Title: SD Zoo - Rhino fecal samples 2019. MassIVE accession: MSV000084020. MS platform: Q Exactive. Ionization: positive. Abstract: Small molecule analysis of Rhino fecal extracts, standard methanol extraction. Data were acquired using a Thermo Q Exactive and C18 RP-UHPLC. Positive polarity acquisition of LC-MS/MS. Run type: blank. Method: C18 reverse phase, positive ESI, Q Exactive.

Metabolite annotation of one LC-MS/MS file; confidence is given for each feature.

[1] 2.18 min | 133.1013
# very strong, 50-100%
105.0701 [C8H9+ (loss of C2H4)]	133.1015 [C10H13+ precursor]
# strong, 15-50%
91.0546 [C7H7+ (loss of C3H6)]
# medium, 4-15%
55.0549 [C4H7+ (loss of C6H6)]	89.0021	131.0862
# weak, 0-4%
51.0217
ID: Composition C10H13+; not identified further.

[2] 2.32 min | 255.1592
# very strong, 50-100%
195.1382 [C12H19O2+ (loss of C2H4O2)]
# medium, 4-15%
57.0704 [C4H9+ (loss of C10H14O4)]	95.0856 [C7H11+ (loss of C7H12O4)]	109.1013 [C8H13+ (loss of C6H10O4)]	125.0962 [C8H13O+ (loss of C6H10O3)]	137.0962 [C9H13O+ (loss of C5H10O3)]	139.0756 [C8H11O2+ (loss of C6H12O2)]	149.1330 [C11H17+ (loss of C3H6O4)]	151.1481 [C11H19+ (loss of C3H4O4)]	167.1432 [C11H19O+ (loss of C3H4O3)]	191.1432 [C13H19O+ (loss of CH2O2 + H2O)]	196.1416	255.1588 [C14H23O4+ precursor]
# weak, 0-4%
111.0804	135.0805	151.1116	153.0920	193.1584
ID: Composition C14H23O4+; not identified further.

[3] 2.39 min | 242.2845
# very strong, 50-100%
242.2845 [C16H36N+ precursor]
# strong, 15-50%
57.0704 [C4H9+ (loss of C12H27N)]	71.0859 [C5H11+ (loss of C11H25N)]
# medium, 4-15%
130.1595 [C8H20N+ (loss of C8H16)]
# weak, 0-4%
55.0718	226.0818
ID: Composition C16H36N+; not identified further. Likely class: Organonitrogen compounds.

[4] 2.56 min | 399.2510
# very strong, 50-100%
57.0704 [C4H9+]	101.0963 [C6H13O+]	199.0731 [C6H16O5P+]
# strong, 15-50%
55.0549 [C4H7+]	83.0857 [C6H11+]	98.9843 [H4O4P+]	143.0104 [C2H8O5P+]	299.1621 [C12H28O6P+ (loss of C6H12O)]
# medium, 4-15%
59.0497 [C3H7O+]	123.0416	125.0004 [C2H6O4P+]	296.2953
# weak, 0-4%
58.0738	200.0761	301.0826
ID: [M+H]+ of C18H39O7P: Tri(butoxyethyl)phosphate, CCCCOCCOP(=O)(OCCOCCCC)OCCOCCCC, or an isomer much like it.
Possible structures for C18H39O7P [M+H]+ (probability): Tri(butoxyethyl)phosphate, CCCCOCCOP(=O)(OCCOCCCC)OCCOCCCC (0.48) | other (0.52)

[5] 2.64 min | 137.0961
# very strong, 50-100%
137.0962 [C9H13O+ precursor]
# strong, 15-50%
55.9350	67.0548 [C5H7+ (loss of C4H6O)]	95.0856 [C7H11+ (loss of C2H2O)]	109.1013 [C8H13+ (loss of CO)]	128.9508
# medium, 4-15%
72.9374	81.0701 [C6H9+ (loss of C3H4O)]	88.9686	90.9476	95.0493 [C6H7O+ (loss of C3H6)]	95.0606	109.0653 [C7H9O+ (loss of C2H4)]	109.0764	111.9678	119.0852 [C9H11+ (loss of H2O)]	122.0728 [C8H10O+•]
ID: Composition C9H13O+; not identified further.

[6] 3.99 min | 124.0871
# very strong, 50-100%
124.0872 [C6H10N3+ precursor]
# medium, 4-15%
83.0610 [C4H7N2+ (loss of C2H3N)]
# weak, 0-4%
59.0445	67.0545 [C5H7+ (loss of CH3N3)]	81.0703	95.0858	107.0541	107.0608 [C6H7N2+ (loss of NH3)]
ID: Composition C6H10N3+; not identified further.

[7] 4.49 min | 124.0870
# very strong, 50-100%
124.0872 [C6H10N3+ precursor]
# medium, 4-15%
83.0607 [C4H7N2+ (loss of C2H3N)]
# weak, 0-4%
56.9775	57.9346	79.0546	84.0558 [C3H6N3+ (loss of C3H4)]	107.0607 [C6H7N2+ (loss of NH3)]
ID: Composition C6H10N3+; not identified further.

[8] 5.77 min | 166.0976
# very strong, 50-100%
124.0871 [C6H10N3+ (loss of C2H2O)]
# strong, 15-50%
149.0714 [C8H9N2O+ (loss of NH3)]	166.0975 [C8H12N3O+ precursor]
# medium, 4-15%
83.0607 [C4H7N2+ (loss of C4H5NO)]	84.0445 [C4H6NO+ (loss of C4H6N2)]	115.9642	123.0918 [C7H11N2+ (loss of HNCO)]	125.0709 [C6H9N2O+ (loss of C2H3N)]	148.0872 [C8H10N3+ (loss of H2O)]
# weak, 0-4%
107.0597	125.0909
ID: Composition C8H12N3O+; not identified further.

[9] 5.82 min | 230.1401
# very strong, 50-100%
230.1404 [C12H16N5+ precursor]
# strong, 15-50%
148.0872 [C8H10N3+ (loss of C4H6N2)]
# medium, 4-15%
107.0606 [C6H7N2+ (loss of C6H9N3)]	189.1134 [C10H13N4+ (loss of C2H3N)]
# weak, 0-4%
58.0656 [C3H8N+ (loss of C9H8N4)]	124.0867 [C6H10N3+ (loss of C6H6N2)]	149.0716	158.8922	190.0978
ID: Composition C12H16N5+; not identified further. Likely class: Diazines.

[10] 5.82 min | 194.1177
# very strong, 50-100%
135.0442 [C8H7O2+ (loss of C3H9N)]	194.1171 [C11H16NO2+ precursor]
# strong, 15-50%
58.0656 [C3H8N+ (loss of C8H8O2)]
# medium, 4-15%
57.9119	70.9888	94.0280 [C5H4NO+ (loss of C6H12O)]	124.0875	135.0917	152.1071 [C9H14NO+ (loss of C2H2O)]	158.8372	175.9484
ID: Ion C11H16NO2+, likely [M+H]+ of C11H15NO2; structure open.
Possible structures for C11H15NO2 [M+H]+ (probability): 1,3-Benzodioxolylbutanamine, CCC(N)Cc1ccc2c(c1)OCO2 (0.12) | CNC(C)Cc1cccc(C(=O)O)c1 (in silico) (0.05) | 3-[[ethyl(methyl)amino]methyl]benzoic acid, CCN(C)Cc1cccc(C(=O)O)c1 (0.03) | other (0.80)

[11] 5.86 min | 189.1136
# very strong, 50-100%
148.0870 [C8H10N3+ (loss of C2H3N)]	189.1140 [C10H13N4+ precursor]
# strong, 15-50%
107.0605 [C6H7N2+ (loss of C4H6N2)]	172.0870 [C10H10N3+ (loss of NH3)]
# medium, 4-15%
66.0343 [C4H4N+ (loss of C6H9N3)]
# weak, 0-4%
56.0065	69.0451 [C3H5N2+ (loss of C7H8N2)]	80.9481	149.0523	149.0710	154.0690	168.1398	173.0821 [C9H9N4+ (loss of CH4)]
ID: Composition C10H13N4+; not identified further. May be an in-source fragment.

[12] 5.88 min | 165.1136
# very strong, 50-100%
107.0605 [C6H7N2+ (loss of C2H6N2)]	148.0871 [C8H10N3+ (loss of NH3)]	165.1138 [C8H13N4+ precursor]
# strong, 15-50%
83.0606 [C4H7N2+ (loss of C4H6N2)]	124.0871 [C6H10N3+ (loss of C2H3N)]
# medium, 4-15%
59.0609 [C2H7N2+ (loss of C6H6N2)]	66.0343 [C4H4N+ (loss of C4H9N3)]	125.0823 [C5H9N4+ (loss of C3H4)]
# weak, 0-4%
108.0638	149.0926
ID: Composition C8H13N4+; not identified further.

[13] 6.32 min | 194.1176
# very strong, 50-100%
135.0442 [C8H7O2+ (loss of C3H9N)]	194.1178 [C11H16NO2+ precursor]
# strong, 15-50%
58.0657 [C3H8N+ (loss of C8H8O2)]	84.9599
# medium, 4-15%
102.9705	111.9684
# weak, 0-4%
107.0492 [C7H7O+ (loss of C4H9NO)]	129.9789	136.0476	170.9140	188.9246
ID: Composition C11H16NO2+; not identified further.
Possible structures for C11H16NO2 [M]+ (probability): (4-carboxyphenyl)methyl-trimethylazanium, C[N+](C)(C)Cc1ccc(C(=O)O)cc1 (0.32) | (3-carboxyphenyl)methyl-trimethylazanium, C[N+](C)(C)Cc1cccc(C(=O)O)c1 (0.05) | other (0.63)

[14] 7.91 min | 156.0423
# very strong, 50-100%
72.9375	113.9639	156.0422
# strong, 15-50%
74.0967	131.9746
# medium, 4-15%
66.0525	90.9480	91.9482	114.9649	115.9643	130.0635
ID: No annotation.

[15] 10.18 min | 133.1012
# very strong, 50-100%
105.0700 [C8H9+ (loss of C2H4)]	133.1013 [C10H13+ precursor]
# strong, 15-50%
91.0544 [C7H7+ (loss of C3H6)]
# medium, 4-15%
89.0020	98.8781
ID: Composition C10H13+; not identified further.

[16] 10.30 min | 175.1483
# very strong, 50-100%
175.1483 [C13H19+ precursor]
# strong, 15-50%
93.0702 [C7H9+ (loss of C6H10)]	105.0701 [C8H9+ (loss of C5H10)]	119.0857 [C9H11+ (loss of C4H8)]	133.1013 [C10H13+ (loss of C3H6)]	147.1169 [C11H15+ (loss of C2H4)]
# medium, 4-15%
67.0545 [C5H7+ (loss of C8H12)]	79.0548 [C6H7+ (loss of C7H12)]	81.0701 [C6H9+ (loss of C7H10)]	91.0543 [C7H7+ (loss of C6H12)]	95.0857 [C7H11+ (loss of C6H8)]	107.0858 [C8H11+ (loss of C5H8)]	151.9388
# weak, 0-4%
83.0852 [C6H11+ (loss of C7H8)]	131.8477
ID: Composition C13H19+; not identified further. May be an in-source fragment.

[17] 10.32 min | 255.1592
# very strong, 50-100%
195.1382 [C12H19O2+ (loss of C2H4O2)]
# strong, 15-50%
109.1013 [C8H13+ (loss of C6H10O4)]
# medium, 4-15%
57.0705 [C4H9+ (loss of C10H14O4)]	95.0856 [C7H11+ (loss of C7H12O4)]	125.0963 [C8H13O+ (loss of C6H10O3)]	137.0964 [C9H13O+ (loss of C5H10O3)]	139.0756 [C8H11O2+ (loss of C6H12O2)]	149.1326 [C11H17+ (loss of C3H6O4)]	151.1484 [C11H19+ (loss of C3H4O4)]	167.1433 [C11H19O+ (loss of C3H4O3)]	191.1434 [C13H19O+ (loss of CH2O2 + H2O)]	193.1590 [C13H21O+ (loss of CH2O3)]	196.1415	255.1596 [C14H23O4+ precursor]
# weak, 0-4%
83.0858	107.0856	135.0807
ID: Composition C14H23O4+; not identified further.

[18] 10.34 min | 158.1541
# very strong, 50-100%
158.1542 [C9H20NO+ precursor]
# strong, 15-50%
102.0915 [C5H12NO+ (loss of C4H8)]
# medium, 4-15%
57.0704 [C4H9+ (loss of C5H11NO)]	90.9769	117.9597
# weak, 0-4%
76.9333	135.9704
ID: Ion C9H20NO+, likely [M+H]+ of C9H19NO; structure open.

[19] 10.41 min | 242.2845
# very strong, 50-100%
242.2845 [C16H36N+ precursor]
# strong, 15-50%
57.0705 [C4H9+ (loss of C12H27N)]	71.0859 [C5H11+ (loss of C11H25N)]
# medium, 4-15%
130.1590 [C8H20N+ (loss of C8H16)]
# weak, 0-4%
83.0114	113.8560	224.7950	226.0813
ID: Composition C16H36N+; not identified further. Likely class: Organonitrogen compounds.

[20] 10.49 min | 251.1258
# very strong, 50-100%
193.0840 [C9H14NaO3+ (loss of C3H6O)]	251.1257 [C12H20NaO4+ precursor]
# medium, 4-15%
60.8905	62.9014	72.9009	95.0854 [C7H11+ (loss of C5H9NaO4)]	97.0791	123.0419 [C5H8NaO2+ (loss of C7H12O2)]
ID: Composition C12H20NaO4+; not identified further.

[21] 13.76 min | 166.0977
# very strong, 50-100%
124.0870 [C6H10N3+ (loss of C2H2O)]
# strong, 15-50%
166.0975 [C8H12N3O+ precursor]
# medium, 4-15%
83.0606 [C4H7N2+ (loss of C4H5NO)]	84.0448 [C4H6NO+ (loss of C4H6N2)]	123.0798	125.0710 [C6H9N2O+ (loss of C2H3N)]	125.0910	149.0713 [C8H9N2O+ (loss of NH3)]
ID: Composition C8H12N3O+; not identified further.

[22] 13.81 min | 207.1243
# very strong, 50-100%
165.1137 [C8H13N4+ (loss of C2H2O)]
# strong, 15-50%
83.0607 [C4H7N2+ (loss of C6H8N2O)]	124.0871 [C6H10N3+ (loss of C4H5NO)]	148.0870 [C8H10N3+ (loss of C2H5NO)]	166.0978 [C8H12N3O+ (loss of C2H3N)]	207.1232 [C10H15N4O+ precursor]
# medium, 4-15%
84.0446 [C4H6NO+ (loss of C6H9N3)]	115.9641
# weak, 0-4%
133.9746	190.0987
ID: Composition C10H15N4O+; not identified further.

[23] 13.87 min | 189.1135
# very strong, 50-100%
107.0605 [C6H7N2+ (loss of C4H6N2)]	148.0871 [C8H10N3+ (loss of C2H3N)]	189.1138 [C10H13N4+ precursor]
# medium, 4-15%
66.0344 [C4H4N+ (loss of C6H9N3)]	172.0872 [C10H10N3+ (loss of NH3)]
# weak, 0-4%
149.0826 [C7H9N4+ (loss of C3H4)]
ID: Composition C10H13N4+; not identified further. May be an in-source fragment.

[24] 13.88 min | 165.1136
# very strong, 50-100%
107.0605 [C6H7N2+ (loss of C2H6N2)]	148.0871 [C8H10N3+ (loss of NH3)]	165.1137 [C8H13N4+ precursor]
# strong, 15-50%
83.0606 [C4H7N2+ (loss of C4H6N2)]	124.0870 [C6H10N3+ (loss of C2H3N)]
# medium, 4-15%
59.0609 [C2H7N2+ (loss of C6H6N2)]	66.0343 [C4H4N+ (loss of C4H9N3)]	125.0822 [C5H9N4+ (loss of C3H4)]	149.0923
# weak, 0-4%
108.0636
ID: Composition C8H13N4+; not identified further.

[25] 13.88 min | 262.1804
# very strong, 50-100%
262.1806 [C16H24NO2+ precursor]
# strong, 15-50%
58.0657 [C3H8N+]
# medium, 4-15%
57.0705 [C4H9+]	189.0914 [C12H13O2+ (loss of C4H11N)]
# weak, 0-4%
73.0289 [C3H5O2+ (loss of C13H19N)]	124.0870	138.1030	149.0599 [C9H9O2+ (loss of C7H15N)]	161.0970 [C11H13O+ (loss of C5H11NO)]	164.1074 [C10H14NO+ (loss of C6H10O)]	165.0910 [C10H13O2+ (loss of C6H11N)]	179.1074 [C11H15O2+ (loss of C5H9N)]	205.1233	206.1177 [C12H16NO2+ (loss of C4H8)]	217.1601	220.1696 [C14H22NO+ (loss of C2H2O)]	245.1539 [C16H21O2+ (loss of NH3)]
ID: Composition C16H24NO2+; not identified further.
